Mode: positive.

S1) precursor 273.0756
273.076 / 20 precursor;
147.044 / 5 C9H7O2+;
123.044 / 100 C7H7O2+
ID: Level 3: related to the [M+H]+ ion of Melilitocarpan B, COc1ccc2c(c1O)OCC1c3ccc(O)cc3OC21, with -CH2 (-14.0157 Da). (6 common, 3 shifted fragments) So [M+H]+ of C15H12O5. Probably one CH2 fewer (demethylated form or lower homolog); the site is not known. Treat the relationship as a lead only. Energy setting: 27.5.

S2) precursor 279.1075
219.030 / 9;
191.034 / 9 C10H7O4+;
149.023 / 44 C8H5O3+;
147.065 / 12 C6H11O4+;
129.055 / 17 C6H9O3+;
127.039 / 6 C6H7O3+;
115.039 / 15 C5H7O3+;
111.044 / 7 C6H7O2+;
105.071 / 7 C8H9+;
97.029 / 18 C5H5O2+;
95.086 / 6 C7H11+;
85.029 / 100 C4H5O2+;
83.050 / 9 C5H7O+;
75.045 / 12 C3H7O2+;
73.029 / 14 C3H5O2+;
71.050 / 22 C4H7O+;
69.034 / 16 C4H5O+;
57.034 / 14 C3H5O+
ID: Composition C11H19O8+; not identified further. Energy setting: 27.5.
Candidates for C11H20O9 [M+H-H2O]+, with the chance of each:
  CC1OC(OC2C(O)OCC(O)C2O)C(O)C(O)C1O: 0.10
  not listed: 0.90

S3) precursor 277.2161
277.216 / 100 precursor;
259.206 / 14 C18H27O+;
149.133 / 15 C11H17+;
135.117 / 26 C10H15+;
121.101 / 23 C9H13+;
119.086 / 15 C9H11+;
107.086 / 37 C8H11+;
105.070 / 22 C8H9+;
99.081 / 15 C6H11O+;
95.086 / 26 C7H11+;
93.070 / 74 C7H9+;
91.055 / 30 C7H7+;
81.071 / 43 C6H9+;
79.055 / 53 C6H7+;
71.086 / 19 C5H11+;
69.071 / 16 C5H9+;
67.055 / 46 C5H7+;
55.055 / 16 C4H7+
ID: Composition C18H29O2+; not identified further. Energy setting: 27.5.

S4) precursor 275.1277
233.081 / 25 C13H13O4+;
215.070 / 63 C13H11O3+;
203.070 / 9 C12H11O3+;
187.075 / 10 C12H11O2+;
185.096 / 40 C13H13O+;
173.060 / 21 C11H9O2+;
169.065 / 14 C12H9O+;
161.096 / 24 C11H13O+;
157.065 / 19 C11H9O+;
149.060 / 12 C9H9O2+;
145.065 / 26 C10H9O+;
144.057 / 36 C10H8O+•;
141.070 / 13 C11H9+;
131.049 / 100 C9H7O+;
129.070 / 8 C10H9+;
103.055 / 32 C8H7+;
81.034 / 9 C5H5O+;
69.034 / 11 C4H5O+
ID: Composition C16H19O4+; not identified further. Energy setting: 27.5.

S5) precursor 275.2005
275.201 / 100 precursor;
257.190 / 20 C18H25O+;
149.096 / 55 C10H13O+;
147.117 / 20 C11H15+;
145.101 / 15 C11H13+;
133.101 / 36 C10H13+;
131.086 / 17 C10H11+;
119.086 / 37 C9H11+;
109.102 / 17 C8H13+;
107.086 / 35 C8H11+;
107.050 / 29 C7H7O+;
105.070 / 55 C8H9+;
93.070 / 27 C7H9+;
91.055 / 45 C7H7+;
81.071 / 25 C6H9+;
79.055 / 49 C6H7+;
67.055 / 38 C5H7+;
55.055 / 32 C4H7+
ID: Composition C18H27O2+; not identified further. Energy setting: 27.5.

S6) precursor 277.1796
277.178 / 13 precursor;
231.174 / 6 C16H23O+;
147.117 / 6 C11H15+;
137.060 / 100 C8H9O2+;
135.117 / 6 C10H15+;
121.101 / 6 C9H13+;
119.086 / 7 C9H11+;
111.044 / 12 C6H7O2+;
109.065 / 13 C7H9O+;
95.086 / 8 C7H11+;
93.070 / 11 C7H9+;
91.055 / 6 C7H7+;
81.071 / 41 C6H9+;
79.055 / 10 C6H7+;
70.066 / 6;
67.055 / 9 C5H7+;
55.055 / 6 C4H7+;
55.019 / 10 C3H3O+
ID: Composition C17H25O3+; not identified further. Energy setting: 27.5.

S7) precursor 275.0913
275.091 / 100 precursor;
260.068 / 46 C14H12O5+•;
257.081 / 27 C15H13O4+;
247.097 / 30 C14H15O4+;
243.065 / 29 C14H11O4+;
231.065 / 21 C13H11O4+;
229.086 / 29 C14H13O3+;
215.070 / 41 C13H11O3+;
203.070 / 16 C12H11O3+;
197.060 / 41 C13H9O2+;
189.055 / 29 C11H9O3+;
187.075 / 19 C12H11O2+;
186.068 / 22 C12H10O2+•;
171.044 / 19 C11H7O2+;
169.065 / 45 C12H9O+;
161.060 / 17 C10H9O2+;
141.070 / 54 C11H9+;
115.054 / 25 C9H7+
ID: Formula C15H14O5 ([M+H]+), rings plus double bonds: 9. No structure assigned. Energy setting: 27.5.

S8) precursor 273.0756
273.076 / 16 precursor;
147.044 / 5 C9H7O2+;
123.044 / 100 C7H7O2+
ID: Level 3: related to the [M+H]+ ion of Melilitocarpan B, COc1ccc2c(c1O)OCC1c3ccc(O)cc3OC21, with -CH2 (-14.0157 Da). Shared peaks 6, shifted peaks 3. So [M+H]+ of C15H12O5. Most simply one CH2 fewer (demethylated form or lower homolog), position undetermined. The formula is firmer than the structure. Energy setting: 27.5.

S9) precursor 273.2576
273.258 / 100 precursor;
217.195 / 23 C16H25+;
203.179 / 16 C15H23+;
189.164 / 21 C14H21+;
177.164 / 17 C13H21+;
163.148 / 26 C12H19+;
149.133 / 40 C11H17+;
135.117 / 24 C10H15+;
123.117 / 27 C9H15+;
121.101 / 33 C9H13+;
109.102 / 39 C8H13+;
107.086 / 35 C8H11+;
105.070 / 17 C8H9+;
95.086 / 47 C7H11+;
93.070 / 23 C7H9+;
81.071 / 43 C6H9+;
69.071 / 24 C5H9+;
67.055 / 16 C5H7+
ID: Composition C20H33+; not identified further. Energy setting: 27.5.

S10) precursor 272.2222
237.185 / 38 C15H25O2+;
219.175 / 91 C15H23O+;
212.079 / 25;
201.164 / 52 C15H21+;
191.180 / 100 C14H23+;
175.148 / 35 C13H19+;
166.074 / 28;
161.133 / 27 C12H17+;
159.117 / 33 C12H15+;
145.101 / 24 C11H13+;
135.117 / 56 C10H15+;
121.102 / 43 C9H13+;
119.086 / 24 C9H11+;
109.102 / 60 C8H13+;
107.086 / 45 C8H11+;
95.086 / 48 C7H11+;
93.070 / 36 C7H9+;
81.071 / 38 C6H9+
ID: Composition C15H30NO3+; not identified further. Energy setting: 27.5.

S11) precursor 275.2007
275.201 / 100 precursor;
257.190 / 13 C18H25O+;
145.101 / 13 C11H13+;
133.101 / 23 C10H13+;
131.086 / 15 C10H11+;
121.101 / 16 C9H13+;
121.065 / 15 C8H9O+;
119.086 / 25 C9H11+;
107.086 / 21 C8H11+;
107.050 / 24 C7H7O+;
105.070 / 39 C8H9+;
95.086 / 26 C7H11+;
93.070 / 31 C7H9+;
91.055 / 33 C7H7+;
81.071 / 28 C6H9+;
79.055 / 30 C6H7+;
67.055 / 29 C5H7+;
55.055 / 17 C4H7+
ID: Composition C18H27O2+; not identified further. Energy setting: 27.5.

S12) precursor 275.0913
275.092 / 5 precursor;
233.081 / 4 C13H13O4+;
215.070 / 17 C13H11O3+;
197.060 / 5 C13H9O2+;
185.096 / 7 C13H13O+;
173.060 / 4 C11H9O2+;
169.065 / 4 C12H9O+;
149.060 / 12 C9H9O2+;
145.065 / 5 C10H9O+;
144.057 / 5;
141.070 / 6 C11H9+;
131.049 / 100 C9H7O+;
103.055 / 30 C8H7+;
81.034 / 8 C5H5O+;
69.034 / 9 C4H5O+
ID: Composition C15H15O5+; not identified further. Energy setting: 27.5.

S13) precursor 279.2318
279.232 / 39 precursor;
261.221 / 13 C18H29O+;
149.023 / 12;
135.117 / 10 C10H15+;
123.117 / 17 C9H15+;
121.101 / 14 C9H13+;
109.102 / 35 C8H13+;
107.086 / 17 C8H11+;
105.070 / 11 C8H9+;
95.086 / 77 C7H11+;
93.070 / 23 C7H9+;
91.055 / 10 C7H7+;
83.086 / 9 C6H11+;
81.071 / 100 C6H9+;
79.055 / 21 C6H7+;
69.071 / 19 C5H9+;
67.055 / 86 C5H7+;
55.055 / 14 C4H7+
ID: Composition C18H31O2+; not identified further. Energy setting: 27.5.

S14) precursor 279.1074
149.024 / 6 C8H5O3+;
147.065 / 9 C6H11O4+;
145.050 / 6 C6H9O4+;
139.040 / 6 C7H7O3+;
129.055 / 14 C6H9O3+;
115.039 / 17 C5H7O3+;
111.045 / 7 C6H7O2+;
107.086 / 5 C8H11+;
97.029 / 22 C5H5O2+;
93.071 / 5 C7H9+;
85.029 / 100 C4H5O2+;
83.050 / 9 C5H7O+;
75.045 / 9 C3H7O2+;
73.029 / 11 C3H5O2+;
71.050 / 17 C4H7O+;
69.034 / 19 C4H5O+;
61.029 / 6 C2H5O2+;
57.034 / 15 C3H5O+
ID: Composition C11H19O8+; not identified further. Class: Organooxygen compounds. Energy setting: 27.5.
Candidates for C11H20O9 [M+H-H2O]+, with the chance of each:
  CC1OC(OC2C(O)OCC(O)C2O)C(O)C(O)C1O: 0.10
  not listed: 0.90

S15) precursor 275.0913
169.050 / 11 C8H9O4+ (piece *CC(=O)c1c(O)cc(O)cc1O);
107.050 / 100 C7H7O+ hydroxybenzyl
ID: phloretin, O=C(CCc1ccc(O)cc1)c1c(O)cc(O)cc1O; C15H14O5, [M+H]+. No standard was run. Energy setting: 27.5.
Candidates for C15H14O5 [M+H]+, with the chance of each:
  phloretin, O=C(CCc1ccc(O)cc1)c1c(O)cc(O)cc1O: 0.93
  not listed: 0.07

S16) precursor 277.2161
277.216 / 88 precursor;
149.132 / 27 C11H17+;
147.118 / 10 C11H15+;
135.117 / 62 C10H15+;
133.101 / 13 C10H13+;
121.101 / 62 C9H13+;
119.086 / 13 C9H11+;
109.101 / 14 C8H13+;
107.086 / 53 C8H11+;
105.070 / 19 C8H9+;
95.086 / 28 C7H11+;
93.070 / 100 C7H9+;
91.055 / 25 C7H7+;
81.071 / 37 C6H9+;
79.055 / 72 C6H7+;
69.071 / 15 C5H9+;
67.055 / 33 C5H7+;
55.055 / 20 C4H7+
ID: Composition C18H29O2+; not identified further. Energy setting: 27.5.

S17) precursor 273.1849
273.185 / 100 precursor;
255.174 / 14 C18H23O+;
237.164 / 15 C18H21+;
213.164 / 14 C16H21+;
171.117 / 17 C13H15+;
159.117 / 56 C12H15+;
157.101 / 18 C12H13+;
145.101 / 44 C11H13+;
143.086 / 17 C11H11+;
131.086 / 51 C10H11+;
129.070 / 15 C10H9+;
119.086 / 30 C9H11+;
117.070 / 43 C9H9+;
105.070 / 28 C8H9+;
93.070 / 28 C7H9+;
91.055 / 28 C7H7+;
81.071 / 19 C6H9+;
79.055 / 25 C6H7+
ID: Composition C18H25O2+; not identified further. Energy setting: 27.5.

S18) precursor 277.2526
277.252 / 95 precursor;
259.242 / 31 C19H31+;
147.117 / 22 C11H15+;
123.117 / 22 C9H15+;
121.101 / 33 C9H13+;
119.086 / 24 C9H11+;
109.102 / 46 C8H13+;
107.086 / 35 C8H11+;
105.070 / 25 C8H9+;
97.102 / 35 C7H13+;
95.086 / 74 C7H11+;
93.070 / 38 C7H9+;
83.086 / 37 C6H11+;
81.071 / 80 C6H9+;
69.071 / 100 C5H9+;
67.055 / 32 C5H7+;
57.071 / 24 C4H9+;
55.055 / 53 C4H7+
ID: Composition C19H33O+; not identified further. Energy setting: 27.5.

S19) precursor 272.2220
258.103 / 38;
257.131 / 88;
257.096 / 69;
242.109 / 48;
230.108 / 33;
229.100 / 76;
219.173 / 29;
167.143 / 41 C11H19O+;
143.107 / 41 C8H15O2+;
133.101 / 100 C10H13+;
131.086 / 50 C10H11+;
121.101 / 31 C9H13+;
107.086 / 60 C8H11+;
105.070 / 52 C8H9+;
95.086 / 49 C7H11+;
83.086 / 31 C6H11+;
81.070 / 66 C6H9+;
55.055 / 31 C4H7+
ID: Composition C15H30NO3+; not identified further. Energy setting: 27.5.

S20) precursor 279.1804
219.028 / 6;
149.023 / 29;
145.050 / 19 C6H9O4+;
127.039 / 17 C6H7O3+;
115.039 / 4 C5H7O3+;
109.029 / 7 C6H5O2+;
97.029 / 20 C5H5O2+;
91.040 / 5 C3H7O3+;
85.029 / 100 C4H5O2+;
81.034 / 7 C5H5O+;
73.029 / 5 C3H5O2+;
71.050 / 7 C4H7O+;
69.034 / 19 C4H5O+;
61.029 / 9 C2H5O2+;
57.071 / 9 C4H9+;
57.034 / 7 C3H5O+
ID: C13H27O6+; most likely C13H26O6 as [M+H]+. No structure assigned. Energy setting: 27.5.
Candidates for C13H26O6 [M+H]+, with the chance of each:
  CCCCCCCOC1OC(CO)C(O)C(O)C1O: 0.42
  2-(1,2-dihydroxyethyl)-5-heptoxyoxolane-3,4-diol, CCCCCCCOC1OC(C(O)CO)C(O)C1O: 0.05
  5-hexoxy-6-(hydroxymethyl)-2-methoxyoxane-3,4-diol, CCCCCCOC1C(CO)OC(OC)C(O)C1O: 0.03
  not listed: 0.50

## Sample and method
Source given for the study: Schisandra chinensis
Mass spectrometer: Q Exactive
Title: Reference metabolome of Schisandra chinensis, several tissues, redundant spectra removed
